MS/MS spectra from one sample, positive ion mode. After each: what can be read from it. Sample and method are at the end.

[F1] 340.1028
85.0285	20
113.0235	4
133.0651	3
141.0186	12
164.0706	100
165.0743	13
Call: Ion formula C15H18NO8+; adduct and structure open. Likely class: Organooxygen compounds. (p = 1.00). RT 2.4 min.
Fragment ions: 85.0285 C4H5O2+ | 141.0186 C6H5O4+ | 164.0706 C9H10NO2+

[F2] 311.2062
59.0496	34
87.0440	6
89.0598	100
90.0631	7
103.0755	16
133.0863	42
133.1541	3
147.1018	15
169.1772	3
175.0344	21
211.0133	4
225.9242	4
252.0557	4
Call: Likely formula C14H30O7 ([M+H]+, ion C14H31O7+). Likely class: Organooxygen compounds. (p = 0.97). RT 2.5 min.
Structure candidates for C14H30O7 [M+H]+, most likely first: CC(O)COC(C)COCCOCCOCCOCCO (in silico), p=0.08 | CC(CO)OCC(C)OCCOCCOCCOCCO (in silico), p=0.07 | CC(O)COCCOCCOCCOCCOCC(C)O (in silico), p=0.03 | not listed, p=0.82
Fragment ions: 59.0496 C3H7O+ | 87.0440 C4H7O2+ | 89.0598 C4H9O2+ | 103.0755 C5H11O2+ | 133.0863 C6H13O3+ | 147.1018 C7H15O3+

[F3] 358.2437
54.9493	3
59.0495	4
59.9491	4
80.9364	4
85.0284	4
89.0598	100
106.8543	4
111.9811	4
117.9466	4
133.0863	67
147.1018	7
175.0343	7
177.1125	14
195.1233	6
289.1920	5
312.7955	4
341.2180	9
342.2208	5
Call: Likely formula C15H32O8 ([M+NH4]+, ion C15H36NO8+). Likely class: Organooxygen compounds. (p = 0.97). RT 2.4 min.
Structure candidates for C15H32O8 [M+NH4]+, most likely first: COCCOCCOCCOCCOCCOCCOCCO, p=0.30 | OCCCOCCOCCOCCOCCOCCOCCO, p=0.19 | CC(O)COCCOCCOCCOCCOCCOCCO, p=0.17 | CC(CO)OCCOCCOCCOCCOCCOCCO (in silico), p=0.03 | not listed, p=0.31
Fragment ions: 89.0598 C4H9O2+ | 133.0863 C6H13O3+ | 147.1018 C7H15O3+ | 177.1125 C8H17O4+ | 195.1233 C8H19O5+ | 341.2180 C15H33O8+

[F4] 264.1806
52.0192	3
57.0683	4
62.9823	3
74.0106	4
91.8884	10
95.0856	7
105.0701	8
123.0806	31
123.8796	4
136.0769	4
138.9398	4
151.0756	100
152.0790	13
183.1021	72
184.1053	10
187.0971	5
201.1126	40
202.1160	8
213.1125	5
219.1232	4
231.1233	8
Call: Likely formula C12H22O5 ([M+NH4]+, ion C12H26NO5+). (p = 0.97). RT 2.6 min.
Fragment ions: 95.0856 C7H11+ | 105.0701 C8H9+ | 123.0806 C8H11O+ | 151.0756 C9H11O2+ | 183.1021 C10H15O3+ | 187.0971 C9H15O4+ | 201.1126 C10H17O4+ | 219.1232 C10H19O5+

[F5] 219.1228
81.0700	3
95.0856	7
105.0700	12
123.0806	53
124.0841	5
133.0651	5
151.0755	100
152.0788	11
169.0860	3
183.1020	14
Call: Likely formula C10H18O5 ([M+H]+, ion C10H19O5+). Likely class: Hydroxy acids and derivatives. (p = 0.99). RT 2.6 min.
Fragment ions: 95.0856 C7H11+ | 105.0700 C8H9+ | 123.0806 C8H11O+ | 133.0651 C9H9O+ | 151.0755 C9H11O2+ | 183.1020 C10H15O3+

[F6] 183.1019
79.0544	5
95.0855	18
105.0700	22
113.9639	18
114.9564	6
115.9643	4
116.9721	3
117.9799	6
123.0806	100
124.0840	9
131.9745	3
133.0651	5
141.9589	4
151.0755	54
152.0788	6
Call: Ion formula C10H15O3+; adduct and structure open. Possibly formed in the source. (p = 1.00). RT 2.6 min.
Fragment ions: 79.0544 C6H7+ | 95.0855 C7H11+ | 105.0700 C8H9+ | 123.0806 C8H11O+ | 133.0651 C9H9O+ | 151.0755 C9H11O2+

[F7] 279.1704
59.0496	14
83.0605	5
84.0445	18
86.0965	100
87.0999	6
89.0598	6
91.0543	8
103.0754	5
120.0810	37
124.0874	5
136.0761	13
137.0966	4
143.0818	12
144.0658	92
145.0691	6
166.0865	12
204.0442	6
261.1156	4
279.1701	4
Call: Ion formula probably C15H23N2O3+. Likely class: Carboxylic acids and derivatives. (p = 0.67). RT 2.6 min.
Fragment ions: 59.0496 C3H7O+ | 83.0605 C4H7N2+ | 84.0445 C4H6NO+ | 86.0965 C5H12N+ | 91.0543 C7H7+ | 103.0754 C5H11O2+ | 120.0810 C8H10N+ | 136.0761 C8H10NO+ | 143.0818 C6H11N2O2+ | 144.0658 C6H10NO3+ | 166.0865 C9H12NO2+ | 279.1701 C15H23N2O3+ (precursor)

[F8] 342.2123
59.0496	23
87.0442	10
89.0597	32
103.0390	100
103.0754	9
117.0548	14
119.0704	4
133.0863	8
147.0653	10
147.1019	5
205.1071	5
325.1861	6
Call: Likely formula C14H28O8 ([M+NH4]+, ion C14H32NO8+). Likely class: Carboxylic acids and derivatives. (p = 1.00). RT 2.5 min.
Structure candidates for C14H28O8 [M+NH4]+, most likely first: COCCOCCOCCOCCOCCOCC(=O)OC, p=0.48 | COCCOCCOCCOCCOCCOCCC(=O)O, p=0.04 | not listed, p=0.48
Fragment ions: 59.0496 C3H7O+ | 87.0442 C4H7O2+ | 89.0597 C4H9O2+ | 103.0390 C4H7O3+ | 103.0754 C5H11O2+ | 117.0548 C5H9O3+ | 133.0863 C6H13O3+ | 147.0653 C6H11O4+ | 147.1019 C7H15O3+ | 325.1861 C14H29O8+

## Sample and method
Sample origin: Homo sapiens
MS platform: Q Exactive
Study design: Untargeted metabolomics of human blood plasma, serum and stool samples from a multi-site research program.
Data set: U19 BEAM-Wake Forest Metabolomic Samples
